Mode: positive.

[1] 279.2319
81.070/92.5 = C6H9+ | 83.086/19.3 = C6H11+ | 85.102/54.4 = C6H13+ | 93.070/29.6 = C7H9+ | 95.086/100.0 = C7H11+ | 107.086/30.1 = C8H11+ | 109.101/56.3 = C8H13+ | 113.096/56.4 = C7H13O+ | 121.101/28.7 | 123.117/25.6 = C9H15+ | 133.101/33.5 | 135.117/36.8 | 261.221/21.9 = C18H29O+ (loss of H2O) | 279.232/96.3 = precursor
What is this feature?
The ion is C18H31O2+. Class: Fatty Acyls. tR 4.5 min.

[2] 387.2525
81.070/11.8 = C6H9+ | 93.070/6.2 = C7H9+ | 95.086/8.4 = C7H11+ | 97.066/6.2 | 107.086/8.3 = C8H11+ | 133.101/10.0 | 135.117/7.8 | 161.096/7.3 = C11H13O+ | 173.132/9.0 = C13H17+ | 175.112/7.0 = C12H15O+ | 191.143/6.3 = C13H19O+ | 233.153/6.3 = C15H21O2+ | 369.242/8.6 = C24H33O3+ (loss of H2O) | 387.252/100.0 = precursor
Best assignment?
The ion is C24H35O4+. Class: Steroids and steroid derivatives. tR 4.4 min.

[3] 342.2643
81.070/10.2 = C6H9+ | 83.086/5.7 = C6H11+ | 85.029/100.0 = C4H5O2+ | 93.070/6.8 = C7H9+ | 95.086/11.0 = C7H11+ | 107.086/8.1 = C8H11+ | 109.101/6.7 = C8H13+ | 119.086/6.0 = C9H11+ | 121.101/7.3 | 133.101/6.8 | 145.101/6.6 | 181.158/10.7 = C12H21O+ | 283.190/16.6 = C16H27O4+ (loss of C3H9N) | 342.263/50.3 = precursor
What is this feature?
acylcarnitine; CAR 12:1; C19H35NO4; [M+H]+. tR 4.5 min.

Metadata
Organism listed for the study: Homo sapiens
Acquired on: Q Exactive
Preparation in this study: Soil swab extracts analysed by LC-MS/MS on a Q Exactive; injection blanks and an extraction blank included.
Run details: health: post rupture; treatment: corpse decomposition; material: soil beneath corpse left hip; time: 10 days since placement; setting: pine forest
Data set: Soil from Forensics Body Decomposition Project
Keywords: Corpse, Swab, Decomposition
